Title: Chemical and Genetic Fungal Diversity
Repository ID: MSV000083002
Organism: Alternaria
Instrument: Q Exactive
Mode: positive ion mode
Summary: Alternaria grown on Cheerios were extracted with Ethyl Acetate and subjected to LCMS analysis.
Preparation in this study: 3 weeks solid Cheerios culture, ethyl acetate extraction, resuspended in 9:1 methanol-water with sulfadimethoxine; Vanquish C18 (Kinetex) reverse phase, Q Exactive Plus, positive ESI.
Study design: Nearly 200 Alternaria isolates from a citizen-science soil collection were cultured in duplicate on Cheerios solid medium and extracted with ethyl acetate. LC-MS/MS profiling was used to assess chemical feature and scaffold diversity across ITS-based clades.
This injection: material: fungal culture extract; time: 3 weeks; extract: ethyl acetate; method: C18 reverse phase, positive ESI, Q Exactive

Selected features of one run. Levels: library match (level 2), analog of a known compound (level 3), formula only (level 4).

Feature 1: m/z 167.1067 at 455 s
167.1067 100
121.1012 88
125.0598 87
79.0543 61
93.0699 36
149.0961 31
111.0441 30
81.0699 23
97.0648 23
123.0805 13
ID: Composition C10H15O2+; not identified further.
Fragment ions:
- 167.1067 C10H15O2+ precursor
- 149.0961 C10H13O+ loss of H2O
- 125.0598 C7H9O2+ loss of C3H6
- 123.0805 C8H11O+ loss of C2H4O
- 111.0441 C6H7O2+ loss of C4H8
- 97.0648 C6H9O+ loss of C4H6O
- 93.0699 C7H9+ loss of C3H6O2
- 81.0699 C6H9+ loss of C4H6O2
- 79.0543 C6H7+ loss of C4H8O2

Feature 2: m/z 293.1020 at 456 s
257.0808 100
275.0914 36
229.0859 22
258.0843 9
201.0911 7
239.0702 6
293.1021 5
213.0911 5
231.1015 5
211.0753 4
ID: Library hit: Altenuene; C15H16O6; [M+H]+; COc1cc(O)c2c(c1)C1=CC(O)C(O)CC1(C)OC2=O. (Organoheterocyclic compounds > Benzopyrans).
Fragment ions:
- 293.1021 C15H17O6+ precursor
- 275.0914 C15H15O5+ loss of H2O
- 257.0808 C15H13O4+ loss of 2 H2O
- 239.0702 C15H11O3+ loss of 3 H2O
- 231.1015 C14H15O3+ loss of CH2O3
- 229.0859 C14H13O3+ loss of CH2O2 + H2O
- 213.0911 C14H13O2+ loss of CH4O4
- 211.0753 C14H11O2+ loss of CH6O4
- 201.0911 C13H13O2+ loss of C2H4O4

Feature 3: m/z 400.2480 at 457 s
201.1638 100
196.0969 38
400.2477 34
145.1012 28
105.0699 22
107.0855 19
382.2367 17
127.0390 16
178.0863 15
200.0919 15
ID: Level 3: C24H33NO4 | [M+H]+ | Altersetin or isomer | CC=CC=CC1C=CC2CC(C)CCC2C1(C)C(O)=C1C(=O)C(C(C)O)N=C1O Could also be CC=CC=CC1C=CC2CC(C)CCC2C1(C)C(=O)c1c(O)[nH]c(C(C)O)c1O.
Fragment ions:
- 400.2477 C24H34NO4+ precursor
- 382.2367 C24H32NO3+ loss of H2O
- 201.1638 C15H21+
- 196.0969 C10H14NO3+
- 178.0863 C10H12NO2+
- 145.1012 C11H13+
- 107.0855 C8H11+
- 105.0699 C8H9+

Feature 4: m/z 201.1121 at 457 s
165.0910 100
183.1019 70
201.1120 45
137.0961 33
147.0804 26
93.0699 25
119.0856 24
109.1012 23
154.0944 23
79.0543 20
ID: Composition C10H17O4+; not identified further.
Fragment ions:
- 201.1120 C10H17O4+ precursor
- 183.1019 C10H15O3+ loss of H2O
- 165.0910 C10H13O2+ loss of 2 H2O
- 147.0804 C10H11O+ loss of 3 H2O
- 137.0961 C9H13O+ loss of CH2O2 + H2O
- 119.0856 C9H11+ loss of CH6O4
- 109.1012 C8H13+ loss of C2H4O4
- 93.0699 C7H9+
- 79.0543 C6H7+

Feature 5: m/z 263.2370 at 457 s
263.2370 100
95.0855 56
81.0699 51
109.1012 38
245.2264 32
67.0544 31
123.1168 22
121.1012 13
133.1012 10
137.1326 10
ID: Composition C18H31O+; not identified further. Class: Fatty Acyls.
Fragment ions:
- 263.2370 C18H31O+ precursor
- 245.2264 C18H29+ loss of H2O
- 137.1326 C10H17+
- 133.1012 C10H13+
- 123.1168 C9H15+
- 109.1012 C8H13+
- 95.0855 C7H11+
- 81.0699 C6H9+
- 67.0544 C5H7+

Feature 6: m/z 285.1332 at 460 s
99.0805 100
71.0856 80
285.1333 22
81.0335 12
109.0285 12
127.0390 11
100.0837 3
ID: Tentative composition C14H21O6+.
Fragment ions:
- 285.1333 C14H21O6+ precursor
- 127.0390 C6H7O3+
- 109.0285 C6H5O2+
- 99.0805 C6H11O+
- 81.0335 C5H5O+
- 71.0856 C5H11+

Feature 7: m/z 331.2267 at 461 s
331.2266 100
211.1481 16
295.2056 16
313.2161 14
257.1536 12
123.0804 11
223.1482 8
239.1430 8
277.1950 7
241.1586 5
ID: Likely formula C21H30O3 ([M+H]+, ion C21H31O3+).
Fragment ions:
- 331.2266 C21H31O3+ precursor
- 313.2161 C21H29O2+ loss of H2O
- 295.2056 C21H27O+ loss of 2 H2O
- 277.1950 C21H25+ loss of 3 H2O
- 257.1536 C17H21O2+ loss of C4H10O
- 241.1586 C17H21O+ loss of C4H10O2
- 211.1481 C16H19+
- 123.0804 C8H11O+

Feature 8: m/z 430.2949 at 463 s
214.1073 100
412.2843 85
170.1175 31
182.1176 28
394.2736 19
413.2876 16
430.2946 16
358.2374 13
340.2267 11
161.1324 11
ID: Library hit: CCC(C)c1c(O)c(C(=O)C2C3C(C)CC(C)CC3C=CC2C2(C)OC2C)c(O)n1C; C26H39NO4; [M+H]+.
Fragment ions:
- 430.2946 C26H40NO4+ precursor
- 412.2843 C26H38NO3+ loss of H2O
- 394.2736 C26H36NO2+ loss of 2 H2O
- 358.2374 C22H32NO3+ loss of C4H8O
- 340.2267 C22H30NO2+ loss of C4H10O2
- 214.1073 C10H16NO4+
- 182.1176 C10H16NO2+
- 170.1175 C9H16NO2+
- 161.1324 C12H17+

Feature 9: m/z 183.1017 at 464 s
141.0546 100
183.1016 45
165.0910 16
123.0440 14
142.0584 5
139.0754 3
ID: Composition C10H15O3+; not identified further.
Fragment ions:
- 183.1016 C10H15O3+ precursor
- 165.0910 C10H13O2+ loss of H2O
- 141.0546 C7H9O3+ loss of C3H6
- 123.0440 C7H7O2+ loss of C3H8O

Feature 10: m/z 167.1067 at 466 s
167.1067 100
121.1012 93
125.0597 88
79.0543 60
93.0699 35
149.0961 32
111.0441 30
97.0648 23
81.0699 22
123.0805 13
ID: Composition C10H15O2+; not identified further.
Fragment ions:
- 167.1067 C10H15O2+ precursor
- 149.0961 C10H13O+ loss of H2O
- 125.0597 C7H9O2+ loss of C3H6
- 123.0805 C8H11O+ loss of C2H4O
- 111.0441 C6H7O2+ loss of C4H8
- 97.0648 C6H9O+ loss of C4H6O
- 93.0699 C7H9+ loss of C3H6O2
- 81.0699 C6H9+ loss of C4H6O2
- 79.0543 C6H7+ loss of C4H8O2

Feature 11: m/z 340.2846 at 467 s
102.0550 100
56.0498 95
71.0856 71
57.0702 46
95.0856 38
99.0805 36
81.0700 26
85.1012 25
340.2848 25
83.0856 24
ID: Likely formula C20H37NO3 ([M+H]+, ion C20H38NO3+). Class: Carboxylic acids and derivatives.
Fragment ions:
- 340.2848 C20H38NO3+ precursor
- 102.0550 C4H8NO2+
- 99.0805 C6H11O+
- 95.0856 C7H11+
- 85.1012 C6H13+
- 83.0856 C6H11+
- 81.0700 C6H9+
- 71.0856 C5H11+
- 57.0702 C4H9+
- 56.0498 C3H6N+
Structure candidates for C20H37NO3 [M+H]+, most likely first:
- 1-(hexadecanoylamino)cyclopropane-1-carboxylic acid, CCCCCCCCCCCCCCCC(=O)NC1(C(=O)O)CC1, p=15%
- not listed, p=85%

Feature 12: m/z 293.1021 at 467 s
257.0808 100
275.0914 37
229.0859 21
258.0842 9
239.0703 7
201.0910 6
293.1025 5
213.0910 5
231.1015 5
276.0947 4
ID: Altenuene, C15H16O6, [M+H]+, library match (level 2). SMILES C1=C2c3cc(OC)cc(O)c3C(=O)OC2(C)CC(O)C1O.
Fragment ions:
- 293.1025 C15H17O6+ precursor
- 275.0914 C15H15O5+ loss of H2O
- 257.0808 C15H13O4+ loss of 2 H2O
- 239.0703 C15H11O3+ loss of 3 H2O
- 231.1015 C14H15O3+ loss of CH2O3
- 229.0859 C14H13O3+ loss of CH2O2 + H2O
- 213.0910 C14H13O2+ loss of CH4O4

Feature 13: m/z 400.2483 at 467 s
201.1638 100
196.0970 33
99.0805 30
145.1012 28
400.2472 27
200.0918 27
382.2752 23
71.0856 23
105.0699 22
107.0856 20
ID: Formula C24H33NO4, ion [M+H]+. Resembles Altersetin (CC=CC=CC1C=CC2CC(C)CCC2C1(C)C(O)=C1C(=O)C(C(C)O)N=C1O) but not peak for peak; possibly an isomer. The spectrum does not separate it from CC=CC=CC1C=CC2CC(C)CCC2C1(C)C(=O)c1c(O)[nH]c(C(C)O)c1O. Class: Pyrrolines.
Fragment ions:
- 400.2472 C24H34NO4+ precursor
- 201.1638 C15H21+
- 196.0970 C10H14NO3+
- 145.1012 C11H13+
- 107.0856 C8H11+
- 105.0699 C8H9+

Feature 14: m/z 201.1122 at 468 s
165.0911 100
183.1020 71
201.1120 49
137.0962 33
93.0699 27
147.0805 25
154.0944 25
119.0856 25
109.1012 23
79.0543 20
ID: Composition C10H17O4+; not identified further.
Fragment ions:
- 201.1120 C10H17O4+ precursor
- 183.1020 C10H15O3+ loss of H2O
- 165.0911 C10H13O2+ loss of 2 H2O
- 147.0805 C10H11O+ loss of 3 H2O
- 137.0962 C9H13O+ loss of CH2O2 + H2O
- 119.0856 C9H11+ loss of CH6O4
- 109.1012 C8H13+ loss of C2H4O4
- 93.0699 C7H9+
- 79.0543 C6H7+

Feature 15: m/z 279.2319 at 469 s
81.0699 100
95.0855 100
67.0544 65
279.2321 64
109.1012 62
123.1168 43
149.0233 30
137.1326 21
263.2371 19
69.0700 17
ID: Composition C18H31O2+; not identified further.
Fragment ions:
- 279.2321 C18H31O2+ precursor
- 137.1326 C10H17+
- 123.1168 C9H15+
- 109.1012 C8H13+
- 95.0855 C7H11+
- 81.0699 C6H9+
- 69.0700 C5H9+
- 67.0544 C5H7+

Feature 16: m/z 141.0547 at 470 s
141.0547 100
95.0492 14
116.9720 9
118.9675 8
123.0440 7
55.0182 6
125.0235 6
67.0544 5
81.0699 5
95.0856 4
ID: Composition C7H9O3+; not identified further.
Fragment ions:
- 141.0547 C7H9O3+ precursor
- 125.0235 C6H5O3+ loss of CH4
- 123.0440 C7H7O2+ loss of H2O
- 95.0492 C6H7O+ loss of CH2O2
- 67.0544 C5H7+ loss of C2H2O3
- 55.0182 C3H3O+ loss of C4H6O2

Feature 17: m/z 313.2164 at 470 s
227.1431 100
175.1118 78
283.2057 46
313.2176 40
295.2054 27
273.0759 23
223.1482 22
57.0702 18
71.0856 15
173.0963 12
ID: Composition C21H29O2+; not identified further.
Fragment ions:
- 313.2176 C21H29O2+ precursor
- 295.2054 C21H27O+ loss of H2O
- 283.2057 C20H27O+ loss of CH2O
- 227.1431 C16H19O+ loss of C5H10O
- 223.1482 C17H19+ loss of C4H10O2
- 175.1118 C12H15O+
- 173.0963 C12H13O+
- 71.0856 C5H11+
- 57.0702 C4H9+

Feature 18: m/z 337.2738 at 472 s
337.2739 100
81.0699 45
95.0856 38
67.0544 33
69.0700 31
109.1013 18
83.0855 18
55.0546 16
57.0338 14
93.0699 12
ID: Composition C21H37O3+; not identified further.
Fragment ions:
- 337.2739 C21H37O3+ precursor
- 109.1013 C8H13+
- 95.0856 C7H11+
- 93.0699 C7H9+
- 83.0855 C6H11+
- 81.0699 C6H9+
- 69.0700 C5H9+
- 67.0544 C5H7+
- 57.0338 C3H5O+
- 55.0546 C4H7+

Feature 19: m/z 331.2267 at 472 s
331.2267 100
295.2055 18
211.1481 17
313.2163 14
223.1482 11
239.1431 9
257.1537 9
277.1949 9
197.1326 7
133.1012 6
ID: Likely formula C21H30O3 ([M+H]+, ion C21H31O3+).
Fragment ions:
- 331.2267 C21H31O3+ precursor
- 313.2163 C21H29O2+ loss of H2O
- 295.2055 C21H27O+ loss of 2 H2O
- 277.1949 C21H25+ loss of 3 H2O
- 257.1537 C17H21O2+ loss of C4H10O
- 211.1481 C16H19+
- 197.1326 C15H17+
- 133.1012 C10H13+

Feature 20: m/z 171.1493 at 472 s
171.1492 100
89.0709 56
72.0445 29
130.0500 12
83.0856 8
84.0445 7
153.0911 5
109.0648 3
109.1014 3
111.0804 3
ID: Likely formula C9H18N2O ([M+H]+, ion C9H19N2O+).
Fragment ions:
- 171.1492 C9H19N2O+ precursor
- 111.0804 C7H11O+ loss of C2H8N2
- 109.1014 C8H13+ loss of CH6N2O
- 89.0709 C3H9N2O+ loss of C6H10
- 84.0445 C4H6NO+ loss of C5H13N
- 83.0856 C6H11+ loss of C3H8N2O
- 72.0445 C3H6NO+ loss of C6H13N
Structure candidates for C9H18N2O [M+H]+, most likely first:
- 3-Cyclohexyl-1,1-dimethylurea, CN(C)C(=O)NC1CCCCC1, p=14%
- not listed, p=86%

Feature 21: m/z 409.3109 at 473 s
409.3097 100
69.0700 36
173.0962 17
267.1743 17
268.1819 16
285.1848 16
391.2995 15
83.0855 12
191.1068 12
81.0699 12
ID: Tentative composition C28H41O2+.
Fragment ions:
- 409.3097 C28H41O2+ precursor
- 391.2995 C28H39O+ loss of H2O
- 285.1848 C19H25O2+
- 268.1819 C19H24O+•
- 267.1743 C19H23O+
- 191.1068 C12H15O2+
- 173.0962 C12H13O+
- 83.0855 C6H11+
- 81.0699 C6H9+
- 69.0700 C5H9+

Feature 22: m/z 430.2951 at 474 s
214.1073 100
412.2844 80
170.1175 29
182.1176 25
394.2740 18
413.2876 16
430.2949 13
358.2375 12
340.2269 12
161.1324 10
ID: [M+H]+ of C26H39NO4; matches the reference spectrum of CCC(C)c1c(O)c(C(=O)C2C3C(C)CC(C)CC3C=CC2C2(C)OC2C)c(O)n1C.
Fragment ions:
- 430.2949 C26H40NO4+ precursor
- 412.2844 C26H38NO3+ loss of H2O
- 394.2740 C26H36NO2+ loss of 2 H2O
- 358.2375 C22H32NO3+ loss of C4H8O
- 340.2269 C22H30NO2+ loss of C4H10O2
- 214.1073 C10H16NO4+
- 182.1176 C10H16NO2+
- 170.1175 C9H16NO2+
- 161.1324 C12H17+

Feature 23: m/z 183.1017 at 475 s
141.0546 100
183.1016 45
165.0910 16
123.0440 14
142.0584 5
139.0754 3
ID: Composition C10H15O3+; not identified further.
Fragment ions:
- 183.1016 C10H15O3+ precursor
- 165.0910 C10H13O2+ loss of H2O
- 141.0546 C7H9O3+ loss of C3H6
- 123.0440 C7H7O2+ loss of C3H8O

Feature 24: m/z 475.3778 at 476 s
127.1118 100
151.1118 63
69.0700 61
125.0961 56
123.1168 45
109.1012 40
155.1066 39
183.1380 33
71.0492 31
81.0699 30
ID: Composition C30H51O4+; not identified further. Class: Prenol lipids.
Fragment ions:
- 183.1380 C11H19O2+
- 155.1066 C9H15O2+
- 151.1118 C10H15O+
- 127.1118 C8H15O+
- 125.0961 C8H13O+
- 123.1168 C9H15+
- 109.1012 C8H13+
- 81.0699 C6H9+
- 71.0492 C4H7O+
- 69.0700 C5H9+

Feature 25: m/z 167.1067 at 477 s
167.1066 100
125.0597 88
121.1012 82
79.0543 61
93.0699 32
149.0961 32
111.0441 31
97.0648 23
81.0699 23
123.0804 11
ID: Composition C10H15O2+; not identified further.
Fragment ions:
- 167.1066 C10H15O2+ precursor
- 149.0961 C10H13O+ loss of H2O
- 125.0597 C7H9O2+ loss of C3H6
- 123.0804 C8H11O+ loss of C2H4O
- 111.0441 C6H7O2+ loss of C4H8
- 97.0648 C6H9O+ loss of C4H6O
- 93.0699 C7H9+ loss of C3H6O2
- 81.0699 C6H9+ loss of C4H6O2
- 79.0543 C6H7+ loss of C4H8O2

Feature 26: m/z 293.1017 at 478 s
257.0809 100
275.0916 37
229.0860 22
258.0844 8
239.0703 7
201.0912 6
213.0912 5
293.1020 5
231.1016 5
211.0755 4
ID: [M+H]+ of Altenuene (C15H16O6); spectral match. COc1cc(O)c2c(c1)C1=CC(O)C(O)CC1(C)OC2=O.
Fragment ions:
- 293.1020 C15H17O6+ precursor
- 275.0916 C15H15O5+ loss of H2O
- 257.0809 C15H13O4+ loss of 2 H2O
- 239.0703 C15H11O3+ loss of 3 H2O
- 231.1016 C14H15O3+ loss of CH2O3
- 229.0860 C14H13O3+ loss of CH2O2 + H2O
- 213.0912 C14H13O2+ loss of CH4O4
- 211.0755 C14H11O2+ loss of CH6O4
- 201.0912 C13H13O2+ loss of C2H4O4

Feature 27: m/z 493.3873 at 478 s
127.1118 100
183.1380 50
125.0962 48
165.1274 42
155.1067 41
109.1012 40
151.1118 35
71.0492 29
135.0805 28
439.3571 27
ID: Likely formula C30H52O5 ([M+H]+, ion C30H53O5+). Class: Prenol lipids.
Fragment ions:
- 439.3571 C30H47O2+ loss of 3 H2O
- 183.1380 C11H19O2+
- 165.1274 C11H17O+
- 155.1067 C9H15O2+
- 151.1118 C10H15O+
- 135.0805 C9H11O+
- 127.1118 C8H15O+
- 125.0962 C8H13O+
- 109.1012 C8H13+
- 71.0492 C4H7O+

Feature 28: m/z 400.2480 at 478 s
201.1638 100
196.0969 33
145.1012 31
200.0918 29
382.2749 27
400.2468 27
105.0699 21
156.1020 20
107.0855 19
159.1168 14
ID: Tentative: Altersetin (C24H33NO4, [M+H]+), CC=CC=CC1C=CC2CC(C)CCC2C1(C)C(O)=C1C(=O)C(C(C)O)N=C1O, or a close isomer. Could also be CC=CC=CC1C=CC2CC(C)CCC2C1(C)C(=O)c1c(O)[nH]c(C(C)O)c1O.
Fragment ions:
- 400.2468 C24H34NO4+ precursor
- 201.1638 C15H21+
- 196.0969 C10H14NO3+
- 159.1168 C12H15+
- 145.1012 C11H13+
- 107.0855 C8H11+
- 105.0699 C8H9+

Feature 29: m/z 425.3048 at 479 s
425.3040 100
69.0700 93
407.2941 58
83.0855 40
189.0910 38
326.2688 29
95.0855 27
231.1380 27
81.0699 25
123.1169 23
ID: Composition C28H41O3+; not identified further.
Fragment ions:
- 425.3040 C28H41O3+ precursor
- 407.2941 C28H39O2+ loss of H2O
- 231.1380 C15H19O2+
- 189.0910 C12H13O2+
- 123.1169 C9H15+
- 95.0855 C7H11+
- 83.0855 C6H11+
- 81.0699 C6H9+
- 69.0700 C5H9+

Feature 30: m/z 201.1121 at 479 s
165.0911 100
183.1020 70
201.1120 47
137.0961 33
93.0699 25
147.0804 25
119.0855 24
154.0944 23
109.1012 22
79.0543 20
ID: Composition C10H17O4+; not identified further.
Fragment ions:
- 201.1120 C10H17O4+ precursor
- 183.1020 C10H15O3+ loss of H2O
- 165.0911 C10H13O2+ loss of 2 H2O
- 147.0804 C10H11O+ loss of 3 H2O
- 137.0961 C9H13O+ loss of CH2O2 + H2O
- 119.0855 C9H11+ loss of CH6O4
- 109.1012 C8H13+ loss of C2H4O4
- 93.0699 C7H9+
- 79.0543 C6H7+

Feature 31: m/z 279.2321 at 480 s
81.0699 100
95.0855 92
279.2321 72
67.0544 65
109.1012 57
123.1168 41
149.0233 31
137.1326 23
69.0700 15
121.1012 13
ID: Composition C18H31O2+; not identified further. Class: Fatty Acyls.
Fragment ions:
- 279.2321 C18H31O2+ precursor
- 137.1326 C10H17+
- 123.1168 C9H15+
- 109.1012 C8H13+
- 95.0855 C7H11+
- 81.0699 C6H9+
- 69.0700 C5H9+
- 67.0544 C5H7+

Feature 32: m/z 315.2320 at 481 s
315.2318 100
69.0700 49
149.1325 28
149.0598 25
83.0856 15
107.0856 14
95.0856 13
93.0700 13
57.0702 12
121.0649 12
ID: Composition C21H31O2+; not identified further.
Fragment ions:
- 315.2318 C21H31O2+ precursor
- 149.1325 C11H17+
- 149.0598 C9H9O2+
- 121.0649 C8H9O+
- 107.0856 C8H11+
- 95.0856 C7H11+
- 93.0700 C7H9+
- 83.0856 C6H11+
- 69.0700 C5H9+
- 57.0702 C4H9+

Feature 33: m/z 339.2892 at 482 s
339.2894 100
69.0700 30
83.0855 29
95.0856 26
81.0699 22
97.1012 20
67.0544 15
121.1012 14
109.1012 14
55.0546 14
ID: Composition C21H39O3+; not identified further. Class: Glycerolipids.
Fragment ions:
- 339.2894 C21H39O3+ precursor
- 109.1012 C8H13+
- 97.1012 C7H13+
- 95.0856 C7H11+
- 83.0855 C6H11+
- 81.0699 C6H9+
- 69.0700 C5H9+
- 67.0544 C5H7+
- 55.0546 C4H7+

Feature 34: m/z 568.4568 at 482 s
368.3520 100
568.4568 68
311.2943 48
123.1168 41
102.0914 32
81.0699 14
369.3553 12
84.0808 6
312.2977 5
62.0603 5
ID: Composition C33H62NO6+; not identified further. Class: Fatty Acyls.
Fragment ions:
- 568.4568 C33H62NO6+ precursor
- 368.3520 C23H46NO2+
- 311.2943 C20H39O2+
- 123.1168 C9H15+
- 102.0914 C5H12NO+
- 84.0808 C5H10N+
- 81.0699 C6H9+
- 62.0603 C2H8NO+

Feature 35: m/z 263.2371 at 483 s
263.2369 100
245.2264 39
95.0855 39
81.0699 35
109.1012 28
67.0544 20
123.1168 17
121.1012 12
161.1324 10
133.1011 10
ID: Composition C18H31O+; not identified further. Class: Fatty Acyls. Possibly formed in the source.
Fragment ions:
- 263.2369 C18H31O+ precursor
- 245.2264 C18H29+ loss of H2O
- 161.1324 C12H17+
- 133.1011 C10H13+
- 123.1168 C9H15+
- 109.1012 C8H13+
- 95.0855 C7H11+
- 81.0699 C6H9+
- 67.0544 C5H7+

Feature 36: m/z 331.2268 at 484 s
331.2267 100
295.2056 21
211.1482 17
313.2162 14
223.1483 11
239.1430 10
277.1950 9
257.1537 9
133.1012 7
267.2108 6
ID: Likely formula C21H30O3 ([M+H]+, ion C21H31O3+).
Fragment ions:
- 331.2267 C21H31O3+ precursor
- 313.2162 C21H29O2+ loss of H2O
- 295.2056 C21H27O+ loss of 2 H2O
- 277.1950 C21H25+ loss of 3 H2O
- 267.2108 C20H27+ loss of CH2O2 + H2O
- 257.1537 C17H21O2+ loss of C4H10O
- 211.1482 C16H19+
- 133.1012 C10H13+

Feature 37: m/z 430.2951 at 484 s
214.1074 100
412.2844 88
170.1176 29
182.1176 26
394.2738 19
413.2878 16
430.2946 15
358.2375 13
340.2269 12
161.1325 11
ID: Level 2: C26H39NO4 | [M+H]+ | Cn1c(O)c(C(=O)C2C3C(C)CC(C)CC3C=CC2C2(C)OC2C)c(O)c1C(C)CC.
Fragment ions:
- 430.2946 C26H40NO4+ precursor
- 412.2844 C26H38NO3+ loss of H2O
- 394.2738 C26H36NO2+ loss of 2 H2O
- 358.2375 C22H32NO3+ loss of C4H8O
- 340.2269 C22H30NO2+ loss of C4H10O2
- 214.1074 C10H16NO4+
- 182.1176 C10H16NO2+
- 170.1176 C9H16NO2+
- 161.1325 C12H17+

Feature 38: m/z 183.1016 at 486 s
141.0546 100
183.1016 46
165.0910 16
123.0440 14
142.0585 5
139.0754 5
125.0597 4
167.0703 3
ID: Composition C10H15O3+; not identified further.
Fragment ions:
- 183.1016 C10H15O3+ precursor
- 165.0910 C10H13O2+ loss of H2O
- 141.0546 C7H9O3+ loss of C3H6
- 139.0754 C8H11O2+ loss of C2H4O
- 123.0440 C7H7O2+ loss of C3H8O
